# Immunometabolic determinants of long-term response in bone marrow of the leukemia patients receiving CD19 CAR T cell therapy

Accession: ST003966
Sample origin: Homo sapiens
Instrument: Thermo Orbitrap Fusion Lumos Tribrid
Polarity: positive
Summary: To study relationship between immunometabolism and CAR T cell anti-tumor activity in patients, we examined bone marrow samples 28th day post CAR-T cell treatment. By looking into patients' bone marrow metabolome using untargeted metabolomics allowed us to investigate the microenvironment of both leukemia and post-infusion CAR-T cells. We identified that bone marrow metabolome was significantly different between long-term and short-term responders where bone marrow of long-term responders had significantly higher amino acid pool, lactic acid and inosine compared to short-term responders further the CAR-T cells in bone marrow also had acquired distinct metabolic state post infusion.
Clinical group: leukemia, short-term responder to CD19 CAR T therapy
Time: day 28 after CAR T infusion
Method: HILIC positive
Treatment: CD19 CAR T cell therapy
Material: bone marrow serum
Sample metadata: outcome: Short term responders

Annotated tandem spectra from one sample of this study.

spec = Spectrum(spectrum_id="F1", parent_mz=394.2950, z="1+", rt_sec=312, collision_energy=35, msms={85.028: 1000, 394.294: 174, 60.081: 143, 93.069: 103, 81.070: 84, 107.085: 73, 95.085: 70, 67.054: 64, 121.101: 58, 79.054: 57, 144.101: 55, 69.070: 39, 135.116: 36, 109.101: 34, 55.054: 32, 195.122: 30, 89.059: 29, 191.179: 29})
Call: Ion formula C23H40NO4+; adduct and structure open. Class: Fatty Acyls.
Peak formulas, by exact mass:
- 394.294 = C23H40NO4+ (precursor)
- 144.101 = C7H14NO2+
- 121.101 = C9H13+
- 107.085 = C8H11+
- 95.085 = C7H11+
- 93.069 = C7H9+
- 85.028 = C4H5O2+
- 81.070 = C6H9+
- 79.054 = C6H7+
- 67.054 = C5H7+
- 60.081 = C3H10N+

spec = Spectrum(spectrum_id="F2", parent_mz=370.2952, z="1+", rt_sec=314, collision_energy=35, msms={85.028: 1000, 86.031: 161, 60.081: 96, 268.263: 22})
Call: Ion formula C21H40NO4+; adduct and structure open. Class: Fatty Acyls.
Peak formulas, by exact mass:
- 85.028 = C4H5O2+
- 60.081 = C3H10N+

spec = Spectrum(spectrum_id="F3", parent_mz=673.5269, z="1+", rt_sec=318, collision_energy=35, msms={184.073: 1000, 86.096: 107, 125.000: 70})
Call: Likely formula C37H73N2O6P ([M+H]+, ion C37H74N2O6P+).
Peak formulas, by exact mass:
- 184.073 = C5H15NO4P+
- 125.000 = C2H6O4P+
- 86.096 = C5H12N+

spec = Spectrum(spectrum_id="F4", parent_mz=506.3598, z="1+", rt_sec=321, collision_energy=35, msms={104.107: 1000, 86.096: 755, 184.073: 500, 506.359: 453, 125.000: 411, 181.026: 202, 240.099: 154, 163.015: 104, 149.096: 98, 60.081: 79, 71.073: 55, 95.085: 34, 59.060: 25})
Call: Likely formula C26H52NO6P ([M+H]+, ion C26H53NO6P+). Class: Glycerophospholipids.
Peak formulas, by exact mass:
- 506.359 = C26H53NO6P+ (precursor)
- 240.099 = C8H19NO5P+
- 184.073 = C5H15NO4P+
- 181.026 = C5H10O5P+
- 163.015 = C5H8O4P+
- 149.096 = C10H13O+
- 125.000 = C2H6O4P+
- 104.107 = C5H14NO+
- 86.096 = C5H12N+
- 60.081 = C3H10N+

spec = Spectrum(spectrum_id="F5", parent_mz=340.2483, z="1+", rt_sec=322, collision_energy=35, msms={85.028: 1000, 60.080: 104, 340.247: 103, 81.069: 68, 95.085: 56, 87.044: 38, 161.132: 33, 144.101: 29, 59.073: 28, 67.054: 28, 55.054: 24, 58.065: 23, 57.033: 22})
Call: Ion formula C19H34NO4+; adduct and structure open. Class: Fatty Acyls.
Peak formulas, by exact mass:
- 340.247 = C19H34NO4+ (precursor)
- 95.085 = C7H11+
- 85.028 = C4H5O2+
- 81.069 = C6H9+
- 60.080 = C3H10N+

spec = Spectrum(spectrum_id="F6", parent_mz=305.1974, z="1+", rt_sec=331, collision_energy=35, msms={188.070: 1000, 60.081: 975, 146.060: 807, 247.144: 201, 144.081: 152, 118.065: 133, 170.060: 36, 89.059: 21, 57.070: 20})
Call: Best formula C16H24N4O2 as [M+H]+; not identified further.
Peak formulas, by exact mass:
- 247.144 = C14H19N2O2+ loss of C2H6N2
- 188.070 = C11H10NO2+ loss of C5H15N3
- 146.060 = C9H8NO+ loss of C7H17N3O
- 144.081 = C10H10N+ loss of C6H15N3O2
- 118.065 = C8H8N+ loss of C8H17N3O2
- 60.081 = C3H10N+

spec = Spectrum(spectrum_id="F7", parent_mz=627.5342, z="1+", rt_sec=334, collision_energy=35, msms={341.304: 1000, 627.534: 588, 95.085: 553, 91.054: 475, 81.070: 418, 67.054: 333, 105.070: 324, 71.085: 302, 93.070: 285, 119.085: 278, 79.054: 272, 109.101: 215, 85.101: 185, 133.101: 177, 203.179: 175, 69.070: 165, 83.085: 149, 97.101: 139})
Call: Ion formula C41H71O4+; adduct and structure open. Class: Glycerolipids.
Peak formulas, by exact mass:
- 627.534 = C41H71O4+ (precursor)
- 341.304 = C21H41O3+
- 203.179 = C15H23+
- 133.101 = C10H13+
- 119.085 = C9H11+
- 109.101 = C8H13+
- 105.070 = C8H9+
- 97.101 = C7H13+
- 95.085 = C7H11+
- 93.070 = C7H9+
- 91.054 = C7H7+
- 85.101 = C6H13+
- 83.085 = C6H11+
- 81.070 = C6H9+
- 79.054 = C6H7+
- 71.085 = C5H11+
- 69.070 = C5H9+
- 67.054 = C5H7+

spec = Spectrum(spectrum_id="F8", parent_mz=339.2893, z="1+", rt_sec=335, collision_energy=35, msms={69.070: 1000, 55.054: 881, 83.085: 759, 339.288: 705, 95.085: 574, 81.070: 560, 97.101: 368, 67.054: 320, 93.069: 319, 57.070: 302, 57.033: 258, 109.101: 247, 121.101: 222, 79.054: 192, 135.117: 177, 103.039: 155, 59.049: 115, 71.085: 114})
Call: Ion formula C21H39O3+; adduct and structure open. Class: Glycerolipids. Possibly formed in the source.
Peak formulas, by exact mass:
- 339.288 = C21H39O3+ (precursor)
- 135.117 = C10H15+
- 121.101 = C9H13+
- 109.101 = C8H13+
- 103.039 = C4H7O3+
- 97.101 = C7H13+
- 95.085 = C7H11+
- 93.069 = C7H9+
- 83.085 = C6H11+
- 81.070 = C6H9+
- 79.054 = C6H7+
- 71.085 = C5H11+
- 69.070 = C5H9+
- 67.054 = C5H7+
- 59.049 = C3H7O+
- 57.070 = C4H9+
- 57.033 = C3H5O+
- 55.054 = C4H7+

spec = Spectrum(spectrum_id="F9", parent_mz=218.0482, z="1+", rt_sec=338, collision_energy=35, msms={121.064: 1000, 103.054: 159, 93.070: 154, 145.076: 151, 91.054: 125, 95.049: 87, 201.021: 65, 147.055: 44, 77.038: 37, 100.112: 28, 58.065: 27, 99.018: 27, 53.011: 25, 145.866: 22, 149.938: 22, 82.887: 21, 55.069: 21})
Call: Ion formula C8H12NO4S+; adduct and structure open.
Peak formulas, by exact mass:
- 201.021 = C8H9O4S+ loss of NH3
- 121.064 = C8H9O+ loss of H3NO3S
- 103.054 = C8H7+ loss of H5NO4S
- 95.049 = C6H7O+ loss of C2H5NO3S
- 93.070 = C7H9+ loss of CH3NO4S
- 91.054 = C7H7+ loss of CH5NO4S

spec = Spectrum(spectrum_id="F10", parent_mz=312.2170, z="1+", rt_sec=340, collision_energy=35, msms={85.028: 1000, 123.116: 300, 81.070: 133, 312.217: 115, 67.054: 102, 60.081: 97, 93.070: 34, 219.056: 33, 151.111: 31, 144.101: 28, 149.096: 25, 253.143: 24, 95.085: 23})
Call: [M+H]+ of CAR 10:2, C17H29NO4 (rule-based lipid annotation). The chain is known only by its carbons and double bonds.
Peak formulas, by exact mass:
- 312.217 = C17H30NO4+ (precursor)
- 123.116 = C9H15+ loss of C8H15NO4
- 85.028 = C4H5O2+
- 81.070 = C6H9+
- 67.054 = C5H7+
- 60.081 = C3H10N+

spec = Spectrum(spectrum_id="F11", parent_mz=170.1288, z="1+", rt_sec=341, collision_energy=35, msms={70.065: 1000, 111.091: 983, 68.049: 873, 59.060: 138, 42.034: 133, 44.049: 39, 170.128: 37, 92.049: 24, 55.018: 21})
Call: Ion formula C8H16N3O+; adduct and structure open.
Peak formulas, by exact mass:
- 170.128 = C8H16N3O+ (precursor)
- 111.091 = C6H11N2+ loss of C2H5NO
- 70.065 = C4H8N+ loss of C4H8N2O
- 68.049 = C4H6N+ loss of C4H10N2O
- 59.060 = C2H7N2+ loss of C6H9NO
- 42.034 = C2H4N+ loss of C6H12N2O

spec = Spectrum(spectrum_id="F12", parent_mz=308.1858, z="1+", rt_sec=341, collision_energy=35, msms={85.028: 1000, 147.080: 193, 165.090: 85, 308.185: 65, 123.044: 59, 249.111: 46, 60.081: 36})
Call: Ion formula C17H26NO4+; adduct and structure open.
Peak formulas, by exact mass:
- 308.185 = C17H26NO4+ (precursor)
- 249.111 = C14H17O4+ loss of C3H9N
- 165.090 = C10H13O2+ loss of C7H13NO2
- 147.080 = C10H11O+ loss of C7H15NO3
- 123.044 = C7H7O2+ loss of C10H19NO2
- 85.028 = C4H5O2+

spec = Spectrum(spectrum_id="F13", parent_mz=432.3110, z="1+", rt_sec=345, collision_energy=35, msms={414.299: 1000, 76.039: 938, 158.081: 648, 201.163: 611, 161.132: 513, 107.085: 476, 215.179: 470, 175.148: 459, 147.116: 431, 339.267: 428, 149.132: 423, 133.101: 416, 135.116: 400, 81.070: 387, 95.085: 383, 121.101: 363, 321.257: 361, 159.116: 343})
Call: Ion formula C26H42NO4+; adduct and structure open. Class: Steroids and steroid derivatives.
Peak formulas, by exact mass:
- 414.299 = C26H40NO3+ loss of H2O
- 339.267 = C24H35O+ loss of C2H7NO3
- 321.257 = C24H33+ loss of C2H9NO4
- 215.179 = C16H23+
- 201.163 = C15H21+
- 175.148 = C13H19+
- 161.132 = C12H17+
- 159.116 = C12H15+
- 158.081 = C7H12NO3+
- 149.132 = C11H17+
- 147.116 = C11H15+
- 135.116 = C10H15+
- 133.101 = C10H13+
- 121.101 = C9H13+
- 107.085 = C8H11+
- 95.085 = C7H11+
- 81.070 = C6H9+
- 76.039 = C2H6NO2+

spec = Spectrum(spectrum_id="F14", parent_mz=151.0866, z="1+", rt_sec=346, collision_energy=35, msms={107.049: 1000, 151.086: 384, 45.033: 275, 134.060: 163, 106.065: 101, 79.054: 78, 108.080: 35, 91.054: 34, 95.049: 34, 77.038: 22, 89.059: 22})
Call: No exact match. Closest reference: Norepinephrine, NCC(O)c1ccc(O)c(O)c1 ([M+H-H2O]+ 152.0706), shifted by -0.9840 (+HN -O). Ion formula C8H11N2O+. The formula is firmer than the structure.
Peak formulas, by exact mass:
- 151.086 = C8H11N2O+ (precursor)
- 134.060 = C8H8NO+ loss of NH3
- 108.080 = C7H10N+ loss of HNCO
- 107.049 = C7H7O+ loss of CH4N2
- 106.065 = C7H8N+ loss of CH3NO
- 95.049 = C6H7O+ loss of C2H4N2
- 91.054 = C7H7+ loss of CH4N2O
- 79.054 = C6H7+ loss of C2H4N2O
- 77.038 = C6H5+ loss of C2H6N2O

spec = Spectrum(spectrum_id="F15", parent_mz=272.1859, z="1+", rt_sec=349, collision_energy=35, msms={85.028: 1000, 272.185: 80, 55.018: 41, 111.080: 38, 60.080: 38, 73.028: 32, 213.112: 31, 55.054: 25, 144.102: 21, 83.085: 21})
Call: acylcarnitine; CAR 7:1; C14H25NO4; [M+H]+. The chain is known only by its carbons and double bonds.
Peak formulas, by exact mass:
- 272.185 = C14H26NO4+ (precursor)
- 85.028 = C4H5O2+ loss of C10H21NO2
- 55.018 = C3H3O+

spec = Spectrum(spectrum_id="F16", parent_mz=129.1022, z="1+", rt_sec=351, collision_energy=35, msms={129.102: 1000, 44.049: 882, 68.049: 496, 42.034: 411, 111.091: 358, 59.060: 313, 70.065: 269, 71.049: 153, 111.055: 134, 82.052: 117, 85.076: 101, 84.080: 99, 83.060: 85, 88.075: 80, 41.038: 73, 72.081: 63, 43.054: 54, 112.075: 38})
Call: Likely formula C6H12N2O ([M+H]+, ion C6H13N2O+).
Candidates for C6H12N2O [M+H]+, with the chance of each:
- 0.10 CC1=NC(C)CC(O)N1 (in silico)
- 0.04 N-ethenyl-2-hydroxy-N'-methylpropanimidamide, C=CNC(=NC)C(C)O
- 0.86 something else
Peak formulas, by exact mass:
- 129.102 = C6H13N2O+ (precursor)
- 112.075 = C6H10NO+ loss of NH3
- 111.091 = C6H11N2+ loss of H2O
- 88.075 = C4H10NO+ loss of C2H3N
- 85.076 = C4H9N2+ loss of C2H4O
- 84.080 = C5H10N+ loss of CH3NO
- 83.060 = C4H7N2+ loss of C2H6O
- 72.081 = C4H10N+ loss of C2H3NO
- 71.049 = C4H7O+ loss of C2H6N2
- 70.065 = C4H8N+ loss of C2H5NO
- 68.049 = C4H6N+ loss of C2H7NO
- 59.060 = C2H7N2+ loss of C4H6O
- 44.049 = C2H6N+ loss of C4H7NO
- 43.054 = C3H7+ loss of C3H6N2O
- 42.034 = C2H4N+ loss of C4H9NO
- 41.038 = C3H5+ loss of C3H8N2O

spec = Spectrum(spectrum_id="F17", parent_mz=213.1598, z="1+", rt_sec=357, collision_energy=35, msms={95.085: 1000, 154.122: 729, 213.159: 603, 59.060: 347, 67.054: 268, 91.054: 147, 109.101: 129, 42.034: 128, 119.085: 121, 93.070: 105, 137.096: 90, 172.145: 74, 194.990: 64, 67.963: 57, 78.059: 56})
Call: Ion formula C11H21N2O2+; adduct and structure open.
Peak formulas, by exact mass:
- 213.159 = C11H21N2O2+ (precursor)
- 154.122 = C9H16NO+ loss of C2H5NO
- 137.096 = C9H13O+ loss of C2H8N2O
- 119.085 = C9H11+ loss of C2H10N2O2
- 109.101 = C8H13+ loss of C3H8N2O2
- 95.085 = C7H11+ loss of C4H10N2O2
- 93.070 = C7H9+ loss of C4H12N2O2
- 91.054 = C7H7+ loss of C4H14N2O2
- 67.054 = C5H7+ loss of C6H14N2O2
- 59.060 = C2H7N2+ loss of C9H14O2
- 42.034 = C2H4N+ loss of C9H17NO2

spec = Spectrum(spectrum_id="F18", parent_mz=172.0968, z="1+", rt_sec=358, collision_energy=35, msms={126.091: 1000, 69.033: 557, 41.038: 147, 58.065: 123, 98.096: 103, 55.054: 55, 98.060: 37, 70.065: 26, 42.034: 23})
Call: Likely formula C8H13NO3 ([M+H]+, ion C8H14NO3+). Class: Carboxylic acids and derivatives.
Candidates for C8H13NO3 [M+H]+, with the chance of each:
- 0.30 Levetiracetam acid, CCC(C(=O)O)N1CCCC1=O
- 0.70 something else
Peak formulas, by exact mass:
- 126.091 = C7H12NO+ loss of CH2O2
- 98.096 = C6H12N+ loss of C2H2O3
- 69.033 = C4H5O+ loss of C4H9NO2
- 58.065 = C3H8N+ loss of C5H6O3
- 55.054 = C4H7+ loss of C4H7NO3
- 41.038 = C3H5+ loss of C5H9NO3

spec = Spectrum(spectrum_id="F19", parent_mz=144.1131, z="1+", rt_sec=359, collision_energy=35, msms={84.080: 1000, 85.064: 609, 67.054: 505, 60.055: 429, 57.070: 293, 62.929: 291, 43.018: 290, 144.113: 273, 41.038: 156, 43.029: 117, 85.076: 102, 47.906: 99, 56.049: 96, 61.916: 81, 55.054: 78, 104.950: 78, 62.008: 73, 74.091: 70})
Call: Likely formula C6H13N3O ([M+H]+, ion C6H14N3O+).
Peak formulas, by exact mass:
- 144.113 = C6H14N3O+ (precursor)
- 85.076 = C4H9N2+ loss of C2H5NO
- 85.064 = C5H9O+ loss of CH5N3
- 84.080 = C5H10N+ loss of CH4N2O
- 67.054 = C5H7+ loss of CH7N3O
- 57.070 = C4H9+ loss of C2H5N3O
- 56.049 = C3H6N+ loss of C3H8N2O
- 55.054 = C4H7+ loss of C2H7N3O
- 43.018 = C2H3O+ loss of C4H11N3
- 41.038 = C3H5+ loss of C3H9N3O

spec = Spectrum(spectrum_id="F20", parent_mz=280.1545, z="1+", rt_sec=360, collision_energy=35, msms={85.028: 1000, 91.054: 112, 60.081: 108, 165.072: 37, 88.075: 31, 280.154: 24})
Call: Ion formula C15H22NO4+; adduct and structure open.
Peak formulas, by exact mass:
- 280.154 = C15H22NO4+ (precursor)
- 91.054 = C7H7+ loss of C8H15NO4
- 85.028 = C4H5O2+ loss of C11H17NO2
- 60.081 = C3H10N+
